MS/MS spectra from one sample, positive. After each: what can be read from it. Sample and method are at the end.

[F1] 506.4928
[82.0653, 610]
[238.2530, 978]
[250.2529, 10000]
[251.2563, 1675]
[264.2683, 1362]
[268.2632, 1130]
C33H64NO2+; most likely C33H65NO3 as [M+H-H2O]+. No structure assigned. Class: Sphingolipids. Estimated probability 0.97. RT = 400 s.
Peak assignments: 268.2632 C17H34NO+; 264.2683 C18H34N+; 250.2529 C17H32N+; 238.2530 C16H32N+; 82.0653 C5H8N+

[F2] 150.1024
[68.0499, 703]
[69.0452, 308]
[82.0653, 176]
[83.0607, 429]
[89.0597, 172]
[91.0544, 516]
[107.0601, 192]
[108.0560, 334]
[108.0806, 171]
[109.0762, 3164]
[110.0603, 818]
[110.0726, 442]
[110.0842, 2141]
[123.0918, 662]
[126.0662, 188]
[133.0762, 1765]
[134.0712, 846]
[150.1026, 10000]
Composition C8H12N3+; not identified further. Estimated probability 1.00. RT = 432 s.
Peak assignments: 150.1026 C8H12N3+ precursor; 134.0712 C7H8N3+ (loss of CH4); 133.0762 C8H9N2+ (loss of NH3); 123.0918 C7H11N2+ (loss of HCN); 109.0762 C6H9N2+ (loss of C2H3N); 108.0806 C7H10N+ (loss of CH2N2); 108.0560 C5H6N3+ (loss of C3H6); 107.0601 C6H7N2+ (loss of C2H5N); 91.0544 C7H7+ (loss of CH5N3); 83.0607 C4H7N2+ (loss of C4H5N); 82.0653 C5H8N+ (loss of C3H4N2); 69.0452 C3H5N2+ (loss of C5H7N); 68.0499 C4H6N+ (loss of C4H6N2)

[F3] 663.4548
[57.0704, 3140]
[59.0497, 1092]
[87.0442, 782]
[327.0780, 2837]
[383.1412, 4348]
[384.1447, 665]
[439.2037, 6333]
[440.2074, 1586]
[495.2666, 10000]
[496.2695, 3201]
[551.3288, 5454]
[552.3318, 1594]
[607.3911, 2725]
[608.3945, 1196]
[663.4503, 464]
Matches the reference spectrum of Tris(2,4-di-tert-butylphenyl)phosphate. Formula C42H63O4P, ion [M+H]+, structure CC(C)(C)c1ccc(OP(=O)(Oc2ccc(C(C)(C)C)cc2C(C)(C)C)Oc2ccc(C(C)(C)C)cc2C(C)(C)C)c(C(C)(C)C)c1. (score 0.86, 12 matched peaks). RT = 433 s.
Peak assignments: 663.4503 C42H64O4P+ precursor; 607.3911 C38H56O4P+ (loss of C4H8); 551.3288 C34H48O4P+ (loss of C8H16); 495.2666 C30H40O4P+ (loss of C12H24); 439.2037 C26H32O4P+; 383.1412 C22H24O4P+; 327.0780 C18H16O4P+

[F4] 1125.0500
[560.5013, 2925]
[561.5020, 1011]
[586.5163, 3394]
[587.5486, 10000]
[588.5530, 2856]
No annotation. RT = 419 s

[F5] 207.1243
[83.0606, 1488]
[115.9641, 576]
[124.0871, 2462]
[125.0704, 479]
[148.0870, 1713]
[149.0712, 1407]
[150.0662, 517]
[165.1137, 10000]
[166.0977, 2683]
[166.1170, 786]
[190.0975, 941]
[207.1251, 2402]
Composition C10H15N4O+; not identified further. Estimated probability 0.95. RT = 408 s.
Peak assignments: 207.1251 C10H15N4O+ precursor; 190.0975 C10H12N3O+ (loss of NH3); 166.0977 C8H12N3O+ (loss of C2H3N); 165.1137 C8H13N4+ (loss of C2H2O); 150.0662 C7H8N3O+ (loss of C3H7N); 149.0712 C8H9N2O+ (loss of C2H6N2); 148.0870 C8H10N3+ (loss of C2H5NO); 125.0704 C6H9N2O+ (loss of C4H6N2); 124.0871 C6H10N3+ (loss of C4H5NO); 83.0606 C4H7N2+ (loss of C6H8N2O)

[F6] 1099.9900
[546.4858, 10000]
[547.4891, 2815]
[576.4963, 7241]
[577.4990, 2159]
Not annotated. RT = 401 s

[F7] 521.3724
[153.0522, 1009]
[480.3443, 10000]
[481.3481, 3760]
Unassigned. RT = 406 s

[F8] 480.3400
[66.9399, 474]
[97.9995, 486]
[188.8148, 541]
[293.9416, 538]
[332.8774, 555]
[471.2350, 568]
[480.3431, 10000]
Unknown. RT = 405 s

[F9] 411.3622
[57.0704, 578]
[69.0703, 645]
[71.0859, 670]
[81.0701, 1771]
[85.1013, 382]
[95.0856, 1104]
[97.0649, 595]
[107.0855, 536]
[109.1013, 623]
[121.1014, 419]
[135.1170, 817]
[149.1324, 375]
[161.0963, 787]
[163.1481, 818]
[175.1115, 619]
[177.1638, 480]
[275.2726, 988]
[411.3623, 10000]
C29H47O+; most likely C29H46O as [M+H]+. No structure assigned. Estimated probability 0.71. RT = 400 s.
Peak assignments: 411.3623 C29H47O+ precursor; 275.2726 C20H35+ (loss of C9H12O); 177.1638 C13H21+; 175.1115 C12H15O+; 163.1481 C12H19+; 161.0963 C11H13O+; 149.1324 C11H17+; 135.1170 C10H15+; 109.1013 C8H13+; 107.0855 C8H11+; 97.0649 C6H9O+; 95.0856 C7H11+; 85.1013 C6H13+; 81.0701 C6H9+; 71.0859 C5H11+; 69.0703 C5H9+; 57.0704 C4H9+
Chance of each structure for C29H46O [M+H]+: Stigmasta-4,6-dien-3-one, CCC(CCC(C)C1CCC2C3C=CC4=CC(=O)CCC4(C)C3CCC12C)C(C)C 28%; Stigmasta-3,5-dien-7-one, CCC(CCC(C)C1CCC2C3C(=O)C=C4C=CCCC4(C)C3CCC12C)C(C)C 8%; 2,4-Methylene cholesterol, C=C1CC2(C)C(=CCC3C2CCC2(C)C(C(C)CCCC(C)C)CCC32)C(=C)C1O 3%; other 61%

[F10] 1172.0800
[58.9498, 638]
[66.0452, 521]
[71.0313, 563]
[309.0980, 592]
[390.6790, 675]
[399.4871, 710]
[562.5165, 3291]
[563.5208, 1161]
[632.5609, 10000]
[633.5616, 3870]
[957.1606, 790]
Not annotated. RT = 441 s

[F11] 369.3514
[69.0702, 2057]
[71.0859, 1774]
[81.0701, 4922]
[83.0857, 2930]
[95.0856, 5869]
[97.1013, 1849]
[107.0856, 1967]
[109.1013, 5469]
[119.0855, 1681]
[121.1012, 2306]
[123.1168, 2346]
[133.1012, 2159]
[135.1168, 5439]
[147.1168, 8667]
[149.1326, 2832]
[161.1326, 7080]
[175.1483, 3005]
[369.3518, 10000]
Composition C27H45+; not identified further. Class: Steroids and steroid derivatives. Estimated probability 1.00. RT = 402 s.
Peak assignments: 369.3518 C27H45+ precursor; 175.1483 C13H19+ (loss of C14H26); 161.1326 C12H17+; 149.1326 C11H17+; 147.1168 C11H15+; 135.1168 C10H15+; 133.1012 C10H13+; 123.1168 C9H15+; 119.0855 C9H11+; 109.1013 C8H13+; 107.0856 C8H11+; 97.1013 C7H13+; 95.0856 C7H11+; 83.0857 C6H11+; 81.0701 C6H9+; 71.0859 C5H11+; 69.0702 C5H9+

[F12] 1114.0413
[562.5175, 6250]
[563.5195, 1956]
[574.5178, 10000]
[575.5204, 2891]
Unassigned. RT = 442 s

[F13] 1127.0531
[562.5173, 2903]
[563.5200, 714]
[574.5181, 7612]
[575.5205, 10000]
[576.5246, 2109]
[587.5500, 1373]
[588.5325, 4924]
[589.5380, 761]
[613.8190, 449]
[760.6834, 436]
Not annotated. RT = 444 s

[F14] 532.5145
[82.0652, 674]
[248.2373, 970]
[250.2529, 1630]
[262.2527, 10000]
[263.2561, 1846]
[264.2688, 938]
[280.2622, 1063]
Unknown. RT = 405 s

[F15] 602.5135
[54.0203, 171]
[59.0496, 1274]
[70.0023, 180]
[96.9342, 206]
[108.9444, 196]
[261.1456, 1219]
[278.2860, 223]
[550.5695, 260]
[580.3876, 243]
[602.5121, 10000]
No annotation. RT = 406 s

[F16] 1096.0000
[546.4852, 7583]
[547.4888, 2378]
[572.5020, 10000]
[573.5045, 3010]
Unknown. RT = 404 s

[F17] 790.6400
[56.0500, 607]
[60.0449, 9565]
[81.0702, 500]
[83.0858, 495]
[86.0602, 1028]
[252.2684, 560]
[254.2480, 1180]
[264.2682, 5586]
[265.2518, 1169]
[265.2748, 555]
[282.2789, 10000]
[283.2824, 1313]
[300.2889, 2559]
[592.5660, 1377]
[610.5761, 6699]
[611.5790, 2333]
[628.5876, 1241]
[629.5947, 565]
C44H88NO10+; most likely C44H87NO10 as [M+H]+. No structure assigned. Estimated probability 0.97. RT = 411 s.
Peak assignments: 628.5876 C38H78NO5+ (loss of C6H10O5); 610.5761 C38H76NO4+ (loss of C6H12O6); 592.5660 C38H74NO3+ (loss of C6H14O7); 300.2889 C18H38NO2+; 282.2789 C18H36NO+; 265.2518 C18H33O+; 264.2682 C18H34N+; 254.2480 C16H32NO+; 252.2684 C17H34N+; 86.0602 C4H8NO+; 83.0858 C6H11+; 81.0702 C6H9+; 60.0449 C2H6NO+; 56.0500 C3H6N+

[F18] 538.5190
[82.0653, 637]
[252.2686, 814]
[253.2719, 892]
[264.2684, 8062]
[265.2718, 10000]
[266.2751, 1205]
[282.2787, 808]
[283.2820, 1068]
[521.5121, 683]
Head-group and chain ions give ceramide: Cer 18:1;O2/16:0, C34H67NO3, [M+H]+. Double-bond positions are not determined. RT = 420 s.
Peak assignments: 282.2787 C18H36NO+; 264.2684 C18H34N+; 252.2686 C17H34N+; 82.0653 C5H8N+

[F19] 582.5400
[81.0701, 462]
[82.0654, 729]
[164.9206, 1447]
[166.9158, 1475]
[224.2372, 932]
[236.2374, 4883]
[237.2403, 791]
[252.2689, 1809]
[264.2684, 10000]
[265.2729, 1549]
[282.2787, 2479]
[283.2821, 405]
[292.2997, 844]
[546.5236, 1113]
Not annotated. RT = 440 s

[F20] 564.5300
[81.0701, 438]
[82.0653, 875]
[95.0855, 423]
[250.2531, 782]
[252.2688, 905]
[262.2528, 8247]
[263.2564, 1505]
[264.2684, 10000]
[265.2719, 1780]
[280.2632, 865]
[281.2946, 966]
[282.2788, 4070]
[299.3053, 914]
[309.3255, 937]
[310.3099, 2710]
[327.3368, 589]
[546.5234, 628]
Unknown. RT = 420 s

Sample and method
Organism or sample type: Homo sapiens
Instrument: Q Exactive
Method: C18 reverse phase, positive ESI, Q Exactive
Extract: ethanol-water (9:1)
Material: feces
MassIVE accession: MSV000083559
